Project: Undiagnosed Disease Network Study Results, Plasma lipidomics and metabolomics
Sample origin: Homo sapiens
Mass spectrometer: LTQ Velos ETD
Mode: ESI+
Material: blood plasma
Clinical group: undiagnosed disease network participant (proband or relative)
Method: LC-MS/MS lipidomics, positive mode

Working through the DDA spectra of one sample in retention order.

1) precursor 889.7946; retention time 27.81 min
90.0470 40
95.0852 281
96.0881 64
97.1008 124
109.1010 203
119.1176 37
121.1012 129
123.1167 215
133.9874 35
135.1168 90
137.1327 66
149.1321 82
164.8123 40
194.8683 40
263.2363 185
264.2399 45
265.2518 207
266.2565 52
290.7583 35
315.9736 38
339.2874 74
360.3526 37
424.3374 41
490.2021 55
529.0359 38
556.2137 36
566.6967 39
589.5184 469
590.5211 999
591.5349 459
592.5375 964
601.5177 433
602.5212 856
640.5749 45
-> Ion formula C55H105N2O6+; adduct and structure open. Another ion of the same compound would help confirm this. (p = 0.90).
Peaks: m/z 601.5177 C39H69O4+; m/z 591.5349 C38H71O4+; m/z 589.5184 C38H69O4+; m/z 265.2518 C18H33O+; m/z 263.2363 C18H31O+; m/z 149.1321 C11H17+; m/z 137.1327 C10H17+; m/z 135.1168 C10H15+; m/z 123.1167 C9H15+; m/z 121.1012 C9H13+; m/z 109.1010 C8H13+; m/z 97.1008 C7H13+; m/z 95.0852 C7H11+

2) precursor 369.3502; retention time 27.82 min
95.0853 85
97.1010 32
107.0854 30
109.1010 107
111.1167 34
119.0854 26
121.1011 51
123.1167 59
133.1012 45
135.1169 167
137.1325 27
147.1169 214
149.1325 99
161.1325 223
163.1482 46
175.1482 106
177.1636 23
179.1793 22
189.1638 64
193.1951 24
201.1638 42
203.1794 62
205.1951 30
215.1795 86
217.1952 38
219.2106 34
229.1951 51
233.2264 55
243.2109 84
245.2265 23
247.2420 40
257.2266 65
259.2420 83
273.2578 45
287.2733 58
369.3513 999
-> Ion formula C27H45+; adduct and structure open. Likely class: Steroids and steroid derivatives. (p = 1.00).
Peaks: m/z 369.3513 C27H45+ (precursor); m/z 287.2733 C21H35+; m/z 273.2578 C20H33+; m/z 259.2420 C19H31+; m/z 257.2266 C19H29+; m/z 247.2420 C18H31+; m/z 245.2265 C18H29+; m/z 243.2109 C18H27+; m/z 233.2264 C17H29+; m/z 229.1951 C17H25+; m/z 219.2106 C16H27+; m/z 217.1952 C16H25+; m/z 215.1795 C16H23+; m/z 205.1951 C15H25+; m/z 203.1794 C15H23+; m/z 201.1638 C15H21+; m/z 193.1951 C14H25+; m/z 189.1638 C14H21+; m/z 179.1793 C13H23+; m/z 177.1636 C13H21+; m/z 175.1482 C13H19+; m/z 163.1482 C12H19+; m/z 161.1325 C12H17+; m/z 149.1325 C11H17+; m/z 147.1169 C11H15+; m/z 137.1325 C10H17+; m/z 135.1169 C10H15+; m/z 133.1012 C10H13+; m/z 123.1167 C9H15+; m/z 121.1011 C9H13+; m/z 119.0854 C9H11+; m/z 111.1167 C8H15+; m/z 109.1010 C8H13+; m/z 107.0854 C8H11+; m/z 97.1010 C7H13+; m/z 95.0853 C7H11+

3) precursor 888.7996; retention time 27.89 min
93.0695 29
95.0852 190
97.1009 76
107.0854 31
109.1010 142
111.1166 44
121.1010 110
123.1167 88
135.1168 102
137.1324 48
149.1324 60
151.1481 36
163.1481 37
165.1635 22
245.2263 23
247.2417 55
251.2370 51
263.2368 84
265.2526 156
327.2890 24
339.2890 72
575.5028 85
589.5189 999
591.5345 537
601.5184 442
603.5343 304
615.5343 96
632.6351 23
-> triacylglycerol; TG 53:3; C56H102O6; [M+NH4]+.
Peaks: m/z 615.5343 C40H71O4+; m/z 603.5343 C39H71O4+; m/z 601.5184 C39H69O4+; m/z 591.5345 C38H71O4+; m/z 589.5189 C38H69O4+; m/z 575.5028 C37H67O4+; m/z 339.2890 C21H39O3+; m/z 265.2526 C18H33O+; m/z 263.2368 C18H31O+; m/z 251.2370 C17H31O+; m/z 247.2417 C18H31+; m/z 149.1324 C11H17+; m/z 137.1324 C10H17+; m/z 135.1168 C10H15+; m/z 123.1167 C9H15+; m/z 121.1010 C9H13+; m/z 111.1166 C8H15+; m/z 109.1010 C8H13+; m/z 97.1009 C7H13+; m/z 95.0852 C7H11+

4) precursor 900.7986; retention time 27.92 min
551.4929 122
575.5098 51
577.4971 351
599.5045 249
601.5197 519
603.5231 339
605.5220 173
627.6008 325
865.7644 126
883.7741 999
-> Ion formula C57H106NO6+; adduct and structure open. Likely class: Glycerolipids. (p = 1.00).
Peaks: m/z 883.7741 C57H103O6+; m/z 865.7644 C57H101O5+; m/z 603.5231 C38H69NO4+•; m/z 601.5197 C39H69O4+; m/z 599.5045 C39H67O4+

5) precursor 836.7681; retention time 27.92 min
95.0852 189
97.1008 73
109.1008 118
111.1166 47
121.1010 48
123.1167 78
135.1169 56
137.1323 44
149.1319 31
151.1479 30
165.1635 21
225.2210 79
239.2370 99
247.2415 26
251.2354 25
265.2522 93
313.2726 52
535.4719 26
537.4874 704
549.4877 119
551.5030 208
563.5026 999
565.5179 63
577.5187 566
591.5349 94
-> Level 3: TG 49:1 | C52H98O6 | [M+NH4]+.
Peaks: m/z 591.5349 C38H71O4+; m/z 577.5187 C37H69O4+; m/z 565.5179 C36H69O4+; m/z 563.5026 C36H67O4+; m/z 551.5030 C35H67O4+; m/z 549.4877 C35H65O4+; m/z 537.4874 C34H65O4+; m/z 313.2726 C19H37O3+; m/z 265.2522 C18H33O+; m/z 239.2370 C16H31O+; m/z 225.2210 C15H29O+; m/z 137.1323 C10H17+; m/z 135.1169 C10H15+; m/z 123.1167 C9H15+; m/z 121.1010 C9H13+; m/z 111.1166 C8H15+; m/z 109.1008 C8H13+; m/z 97.1008 C7H13+; m/z 95.0852 C7H11+

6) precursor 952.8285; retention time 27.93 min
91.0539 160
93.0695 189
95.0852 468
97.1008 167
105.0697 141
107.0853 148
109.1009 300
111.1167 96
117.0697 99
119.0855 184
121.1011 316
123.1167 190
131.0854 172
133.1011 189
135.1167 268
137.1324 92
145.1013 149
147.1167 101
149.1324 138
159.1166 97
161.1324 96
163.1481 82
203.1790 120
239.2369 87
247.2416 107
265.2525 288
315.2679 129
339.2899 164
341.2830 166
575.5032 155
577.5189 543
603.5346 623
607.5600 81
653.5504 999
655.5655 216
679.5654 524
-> Level 3: TG 58:6 | C61H106O6 | [M+NH4]+.
Peaks: m/z 679.5654 C45H75O4+; m/z 655.5655 C43H75O4+; m/z 653.5504 C43H73O4+; m/z 603.5346 C39H71O4+; m/z 577.5189 C37H69O4+; m/z 575.5032 C37H67O4+; m/z 341.2830 C24H37O+; m/z 339.2899 C21H39O3+; m/z 315.2679 C22H35O+; m/z 265.2525 C18H33O+; m/z 247.2416 C18H31+; m/z 239.2369 C16H31O+; m/z 203.1790 C15H23+; m/z 163.1481 C12H19+; m/z 161.1324 C12H17+; m/z 159.1166 C12H15+; m/z 149.1324 C11H17+; m/z 147.1167 C11H15+; m/z 145.1013 C11H13+; m/z 137.1324 C10H17+; m/z 135.1167 C10H15+; m/z 133.1011 C10H13+; m/z 131.0854 C10H11+; m/z 123.1167 C9H15+; m/z 121.1011 C9H13+; m/z 119.0855 C9H11+; m/z 117.0697 C9H9+; m/z 111.1167 C8H15+; m/z 109.1009 C8H13+; m/z 107.0853 C8H11+; m/z 105.0697 C8H9+; m/z 97.1008 C7H13+; m/z 95.0852 C7H11+; m/z 93.0695 C7H9+; m/z 91.0539 C7H7+

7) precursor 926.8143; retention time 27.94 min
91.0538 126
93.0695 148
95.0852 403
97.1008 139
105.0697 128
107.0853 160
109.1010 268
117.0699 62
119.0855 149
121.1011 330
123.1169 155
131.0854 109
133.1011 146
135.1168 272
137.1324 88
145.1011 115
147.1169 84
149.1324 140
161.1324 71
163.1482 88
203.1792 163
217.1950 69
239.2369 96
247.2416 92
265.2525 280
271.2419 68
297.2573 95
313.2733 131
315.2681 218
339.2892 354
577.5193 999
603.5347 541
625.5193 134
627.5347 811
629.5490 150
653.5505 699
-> [M+NH4]+ of TG 56:5, C59H104O6 (rule-based lipid annotation).
Peaks: m/z 653.5505 C43H73O4+; m/z 629.5490 C41H73O4+; m/z 627.5347 C41H71O4+; m/z 625.5193 C41H69O4+; m/z 603.5347 C39H71O4+; m/z 577.5193 C37H69O4+; m/z 339.2892 C21H39O3+; m/z 315.2681 C22H35O+; m/z 313.2733 C19H37O3+; m/z 297.2573 C22H33+; m/z 271.2419 C20H31+; m/z 265.2525 C18H33O+; m/z 247.2416 C18H31+; m/z 239.2369 C16H31O+; m/z 217.1950 C16H25+; m/z 203.1792 C15H23+; m/z 163.1482 C12H19+; m/z 161.1324 C12H17+; m/z 149.1324 C11H17+; m/z 147.1169 C11H15+; m/z 145.1011 C11H13+; m/z 137.1324 C10H17+; m/z 135.1168 C10H15+; m/z 133.1011 C10H13+; m/z 131.0854 C10H11+; m/z 123.1169 C9H15+; m/z 121.1011 C9H13+; m/z 119.0855 C9H11+; m/z 117.0699 C9H9+; m/z 109.1010 C8H13+; m/z 107.0853 C8H11+; m/z 105.0697 C8H9+; m/z 97.1008 C7H13+; m/z 95.0852 C7H11+; m/z 93.0695 C7H9+; m/z 91.0538 C7H7+

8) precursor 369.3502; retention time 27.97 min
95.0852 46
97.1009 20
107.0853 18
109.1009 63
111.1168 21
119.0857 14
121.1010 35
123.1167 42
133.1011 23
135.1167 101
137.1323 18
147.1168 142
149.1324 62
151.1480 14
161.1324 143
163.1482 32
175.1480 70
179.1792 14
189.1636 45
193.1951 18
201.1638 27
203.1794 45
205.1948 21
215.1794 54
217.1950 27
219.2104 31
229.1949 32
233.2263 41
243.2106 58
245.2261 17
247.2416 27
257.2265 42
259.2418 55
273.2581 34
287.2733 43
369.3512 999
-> Ion formula C27H45+; adduct and structure open. Likely class: Steroids and steroid derivatives. (p = 1.00).
Peaks: m/z 369.3512 C27H45+ (precursor); m/z 287.2733 C21H35+; m/z 273.2581 C20H33+; m/z 259.2418 C19H31+; m/z 257.2265 C19H29+; m/z 247.2416 C18H31+; m/z 245.2261 C18H29+; m/z 243.2106 C18H27+; m/z 233.2263 C17H29+; m/z 229.1949 C17H25+; m/z 219.2104 C16H27+; m/z 217.1950 C16H25+; m/z 215.1794 C16H23+; m/z 205.1948 C15H25+; m/z 203.1794 C15H23+; m/z 201.1638 C15H21+; m/z 193.1951 C14H25+; m/z 189.1636 C14H21+; m/z 179.1792 C13H23+; m/z 175.1480 C13H19+; m/z 163.1482 C12H19+; m/z 161.1324 C12H17+; m/z 151.1480 C11H19+; m/z 149.1324 C11H17+; m/z 147.1168 C11H15+; m/z 137.1323 C10H17+; m/z 135.1167 C10H15+; m/z 133.1011 C10H13+; m/z 123.1167 C9H15+; m/z 121.1010 C9H13+; m/z 119.0857 C9H11+; m/z 111.1168 C8H15+; m/z 109.1009 C8H13+; m/z 107.0853 C8H11+; m/z 97.1009 C7H13+; m/z 95.0852 C7H11+

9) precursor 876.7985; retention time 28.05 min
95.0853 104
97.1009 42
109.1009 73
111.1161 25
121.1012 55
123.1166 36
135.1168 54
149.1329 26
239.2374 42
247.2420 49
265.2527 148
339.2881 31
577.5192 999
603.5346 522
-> triacylglycerol; TG 52:2; C55H102O6; [M+NH4]+. Only the total of carbons and double bonds is known.
Peaks: m/z 603.5346 C39H71O4+; m/z 577.5192 C37H69O4+; m/z 265.2527 C18H33O+; m/z 247.2420 C18H31+; m/z 239.2374 C16H31O+; m/z 135.1168 C10H15+; m/z 121.1012 C9H13+; m/z 109.1009 C8H13+; m/z 97.1009 C7H13+; m/z 95.0853 C7H11+

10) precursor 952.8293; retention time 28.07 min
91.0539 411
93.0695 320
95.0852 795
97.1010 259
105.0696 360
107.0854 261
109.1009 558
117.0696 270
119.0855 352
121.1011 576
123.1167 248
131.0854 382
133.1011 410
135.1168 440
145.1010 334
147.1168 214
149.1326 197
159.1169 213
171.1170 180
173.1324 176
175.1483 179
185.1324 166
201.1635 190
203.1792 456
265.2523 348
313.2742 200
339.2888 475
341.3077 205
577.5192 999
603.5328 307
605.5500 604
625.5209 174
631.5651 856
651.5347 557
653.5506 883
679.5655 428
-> Ion formula C61H110NO6+; adduct and structure open. Likely class: Glycerolipids. (p = 1.00).
Peaks: m/z 679.5655 C45H75O4+; m/z 653.5506 C43H73O4+; m/z 651.5347 C43H71O4+; m/z 631.5651 C41H75O4+; m/z 625.5209 C41H69O4+; m/z 605.5500 C39H73O4+; m/z 603.5328 C39H71O4+; m/z 577.5192 C37H69O4+; m/z 341.3077 C24H39N+•; m/z 339.2888 C21H39O3+; m/z 313.2742 C19H37O3+; m/z 265.2523 C18H33O+; m/z 203.1792 C15H23+; m/z 201.1635 C15H21+; m/z 185.1324 C14H17+; m/z 175.1483 C13H19+; m/z 173.1324 C13H17+; m/z 171.1170 C13H15+; m/z 159.1169 C12H15+; m/z 149.1326 C11H17+; m/z 147.1168 C11H15+; m/z 145.1010 C11H13+; m/z 135.1168 C10H15+; m/z 133.1011 C10H13+; m/z 131.0854 C10H11+; m/z 123.1167 C9H15+; m/z 121.1011 C9H13+; m/z 119.0855 C9H11+; m/z 117.0696 C9H9+; m/z 109.1009 C8H13+; m/z 107.0854 C8H11+; m/z 105.0696 C8H9+; m/z 97.1010 C7H13+; m/z 95.0852 C7H11+; m/z 93.0695 C7H9+; m/z 91.0539 C7H7+

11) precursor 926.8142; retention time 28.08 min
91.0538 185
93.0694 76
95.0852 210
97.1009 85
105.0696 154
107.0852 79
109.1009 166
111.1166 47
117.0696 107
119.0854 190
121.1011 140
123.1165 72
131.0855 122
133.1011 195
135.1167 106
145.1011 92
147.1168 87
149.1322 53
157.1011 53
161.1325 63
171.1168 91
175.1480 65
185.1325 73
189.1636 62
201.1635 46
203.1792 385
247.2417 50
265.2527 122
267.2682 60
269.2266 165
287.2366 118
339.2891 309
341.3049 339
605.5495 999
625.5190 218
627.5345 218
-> triacylglycerol; TG 56:5; C59H104O6; [M+NH4]+. Only the total of carbons and double bonds is known.
Peaks: m/z 627.5345 C41H71O4+; m/z 625.5190 C41H69O4+; m/z 605.5495 C39H73O4+; m/z 341.3049 C21H41O3+; m/z 339.2891 C21H39O3+; m/z 287.2366 C20H31O+; m/z 269.2266 C20H29+; m/z 267.2682 C18H35O+; m/z 265.2527 C18H33O+; m/z 247.2417 C18H31+; m/z 203.1792 C15H23+; m/z 201.1635 C15H21+; m/z 189.1636 C14H21+; m/z 185.1325 C14H17+; m/z 175.1480 C13H19+; m/z 171.1168 C13H15+; m/z 161.1325 C12H17+; m/z 157.1011 C12H13+; m/z 149.1322 C11H17+; m/z 147.1168 C11H15+; m/z 145.1011 C11H13+; m/z 135.1167 C10H15+; m/z 133.1011 C10H13+; m/z 131.0855 C10H11+; m/z 123.1165 C9H15+; m/z 121.1011 C9H13+; m/z 119.0854 C9H11+; m/z 117.0696 C9H9+; m/z 111.1166 C8H15+; m/z 109.1009 C8H13+; m/z 107.0852 C8H11+; m/z 105.0696 C8H9+; m/z 97.1009 C7H13+; m/z 95.0852 C7H11+; m/z 93.0694 C7H9+; m/z 91.0538 C7H7+

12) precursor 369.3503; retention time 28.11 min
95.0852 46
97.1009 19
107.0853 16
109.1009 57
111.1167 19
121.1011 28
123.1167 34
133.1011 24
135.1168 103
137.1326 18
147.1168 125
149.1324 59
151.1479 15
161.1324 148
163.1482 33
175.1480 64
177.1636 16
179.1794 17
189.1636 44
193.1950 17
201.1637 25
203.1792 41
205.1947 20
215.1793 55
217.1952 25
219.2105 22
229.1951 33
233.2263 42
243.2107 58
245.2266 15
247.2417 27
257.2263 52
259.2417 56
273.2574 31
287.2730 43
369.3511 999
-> Ion formula C27H45+; adduct and structure open. Likely class: Steroids and steroid derivatives. (p = 1.00).
Peaks: m/z 369.3511 C27H45+ (precursor); m/z 287.2730 C21H35+; m/z 273.2574 C20H33+; m/z 259.2417 C19H31+; m/z 257.2263 C19H29+; m/z 247.2417 C18H31+; m/z 245.2266 C18H29+; m/z 243.2107 C18H27+; m/z 233.2263 C17H29+; m/z 229.1951 C17H25+; m/z 219.2105 C16H27+; m/z 217.1952 C16H25+; m/z 215.1793 C16H23+; m/z 205.1947 C15H25+; m/z 203.1792 C15H23+; m/z 201.1637 C15H21+; m/z 193.1950 C14H25+; m/z 189.1636 C14H21+; m/z 179.1794 C13H23+; m/z 177.1636 C13H21+; m/z 175.1480 C13H19+; m/z 163.1482 C12H19+; m/z 161.1324 C12H17+; m/z 151.1479 C11H19+; m/z 149.1324 C11H17+; m/z 147.1168 C11H15+; m/z 137.1326 C10H17+; m/z 135.1168 C10H15+; m/z 133.1011 C10H13+; m/z 123.1167 C9H15+; m/z 121.1011 C9H13+; m/z 111.1167 C8H15+; m/z 109.1009 C8H13+; m/z 107.0853 C8H11+; m/z 97.1009 C7H13+; m/z 95.0852 C7H11+

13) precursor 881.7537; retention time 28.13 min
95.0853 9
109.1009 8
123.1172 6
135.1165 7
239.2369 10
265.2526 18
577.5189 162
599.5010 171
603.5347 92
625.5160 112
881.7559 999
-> C55H102NaO6+; most likely C55H102O6 as [M+Na]+. No structure assigned. Likely class: Glycerolipids. (p = 0.98).
Peaks: m/z 881.7559 C55H102NaO6+ (precursor); m/z 625.5160 C39H70NaO4+; m/z 603.5347 C39H71O4+; m/z 577.5189 C37H69O4+; m/z 265.2526 C18H33O+; m/z 239.2369 C16H31O+; m/z 109.1009 C8H13+; m/z 95.0853 C7H11+

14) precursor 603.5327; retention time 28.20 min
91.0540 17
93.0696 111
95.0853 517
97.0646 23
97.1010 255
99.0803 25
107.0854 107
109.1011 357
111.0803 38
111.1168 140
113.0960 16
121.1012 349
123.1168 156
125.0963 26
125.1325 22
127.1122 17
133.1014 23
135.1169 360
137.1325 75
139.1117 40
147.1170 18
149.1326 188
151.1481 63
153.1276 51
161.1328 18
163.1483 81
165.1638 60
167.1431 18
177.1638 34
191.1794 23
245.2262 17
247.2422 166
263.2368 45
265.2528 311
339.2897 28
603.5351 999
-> Ion formula C39H71O4+; adduct and structure open. Likely class: Glycerolipids. (p = 1.00).
Peaks: m/z 603.5351 C39H71O4+ (precursor); m/z 339.2897 C21H39O3+; m/z 265.2528 C18H33O+; m/z 263.2368 C18H31O+; m/z 247.2422 C18H31+; m/z 191.1794 C14H23+; m/z 177.1638 C13H21+; m/z 165.1638 C12H21+; m/z 163.1483 C12H19+; m/z 153.1276 C10H17O+; m/z 151.1481 C11H19+; m/z 149.1326 C11H17+; m/z 139.1117 C9H15O+; m/z 137.1325 C10H17+; m/z 135.1169 C10H15+; m/z 133.1014 C10H13+; m/z 125.1325 C9H17+; m/z 125.0963 C8H13O+; m/z 123.1168 C9H15+; m/z 121.1012 C9H13+; m/z 111.1168 C8H15+; m/z 111.0803 C7H11O+; m/z 109.1011 C8H13+; m/z 107.0854 C8H11+; m/z 99.0803 C6H11O+; m/z 97.1010 C7H13+; m/z 97.0646 C6H9O+; m/z 95.0853 C7H11+; m/z 93.0696 C7H9+

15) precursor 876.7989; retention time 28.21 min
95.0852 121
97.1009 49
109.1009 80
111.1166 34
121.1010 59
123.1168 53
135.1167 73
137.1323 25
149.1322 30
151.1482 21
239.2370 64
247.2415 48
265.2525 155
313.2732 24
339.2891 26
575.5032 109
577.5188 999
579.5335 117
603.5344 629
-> triacylglycerol; TG 52:2; C55H102O6; [M+NH4]+. Only the total of carbons and double bonds is known.
Peaks: m/z 603.5344 C39H71O4+; m/z 579.5335 C37H71O4+; m/z 577.5188 C37H69O4+; m/z 575.5032 C37H67O4+; m/z 265.2525 C18H33O+; m/z 247.2415 C18H31+; m/z 239.2370 C16H31O+; m/z 135.1167 C10H15+; m/z 123.1168 C9H15+; m/z 121.1010 C9H13+; m/z 109.1009 C8H13+; m/z 97.1009 C7H13+; m/z 95.0852 C7H11+

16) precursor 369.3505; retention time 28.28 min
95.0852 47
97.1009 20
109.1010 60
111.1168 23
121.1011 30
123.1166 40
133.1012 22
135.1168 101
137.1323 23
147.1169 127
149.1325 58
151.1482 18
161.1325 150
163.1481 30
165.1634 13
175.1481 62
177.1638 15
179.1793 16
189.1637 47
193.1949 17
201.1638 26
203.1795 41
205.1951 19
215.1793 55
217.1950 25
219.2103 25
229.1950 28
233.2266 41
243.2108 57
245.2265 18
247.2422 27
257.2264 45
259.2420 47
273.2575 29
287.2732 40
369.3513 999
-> Ion formula C27H45+; adduct and structure open. Likely class: Steroids and steroid derivatives. (p = 1.00).
Peaks: m/z 369.3513 C27H45+ (precursor); m/z 287.2732 C21H35+; m/z 273.2575 C20H33+; m/z 259.2420 C19H31+; m/z 257.2264 C19H29+; m/z 247.2422 C18H31+; m/z 245.2265 C18H29+; m/z 243.2108 C18H27+; m/z 233.2266 C17H29+; m/z 229.1950 C17H25+; m/z 219.2103 C16H27+; m/z 217.1950 C16H25+; m/z 215.1793 C16H23+; m/z 205.1951 C15H25+; m/z 203.1795 C15H23+; m/z 201.1638 C15H21+; m/z 193.1949 C14H25+; m/z 189.1637 C14H21+; m/z 179.1793 C13H23+; m/z 177.1638 C13H21+; m/z 175.1481 C13H19+; m/z 165.1634 C12H21+; m/z 163.1481 C12H19+; m/z 161.1325 C12H17+; m/z 151.1482 C11H19+; m/z 149.1325 C11H17+; m/z 147.1169 C11H15+; m/z 137.1323 C10H17+; m/z 135.1168 C10H15+; m/z 133.1012 C10H13+; m/z 123.1166 C9H15+; m/z 121.1011 C9H13+; m/z 111.1168 C8H15+; m/z 109.1010 C8H13+; m/z 97.1009 C7H13+; m/z 95.0852 C7H11+

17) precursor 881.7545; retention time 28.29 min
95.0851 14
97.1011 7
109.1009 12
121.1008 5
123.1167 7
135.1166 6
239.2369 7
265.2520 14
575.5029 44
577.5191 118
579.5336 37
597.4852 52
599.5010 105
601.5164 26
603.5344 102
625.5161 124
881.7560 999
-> C55H102NaO6+; most likely C55H102O6 as [M+Na]+. No structure assigned. (p = 0.95).
Peaks: m/z 881.7560 C55H102NaO6+ (precursor); m/z 625.5161 C39H70NaO4+; m/z 597.4852 C37H66NaO4+; m/z 577.5191 C37H69O4+; m/z 265.2520 C18H33O+; m/z 239.2369 C16H31O+; m/z 135.1166 C10H15+; m/z 123.1167 C9H15+; m/z 121.1008 C9H13+; m/z 109.1009 C8H13+; m/z 97.1011 C7H13+; m/z 95.0851 C7H11+

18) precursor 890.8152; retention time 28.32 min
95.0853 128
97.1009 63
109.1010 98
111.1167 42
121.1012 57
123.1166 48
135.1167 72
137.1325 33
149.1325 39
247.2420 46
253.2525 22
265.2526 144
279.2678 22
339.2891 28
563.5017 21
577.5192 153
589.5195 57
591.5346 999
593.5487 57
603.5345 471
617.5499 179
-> triacylglycerol; TG 53:2; C56H104O6; [M+NH4]+. Sum composition; the individual chains are not resolved.
Peaks: m/z 617.5499 C40H73O4+; m/z 603.5345 C39H71O4+; m/z 593.5487 C38H73O4+; m/z 591.5346 C38H71O4+; m/z 589.5195 C38H69O4+; m/z 577.5192 C37H69O4+; m/z 265.2526 C18H33O+; m/z 247.2420 C18H31+; m/z 135.1167 C10H15+; m/z 123.1166 C9H15+; m/z 121.1012 C9H13+; m/z 111.1167 C8H15+; m/z 109.1010 C8H13+; m/z 97.1009 C7H13+; m/z 95.0853 C7H11+
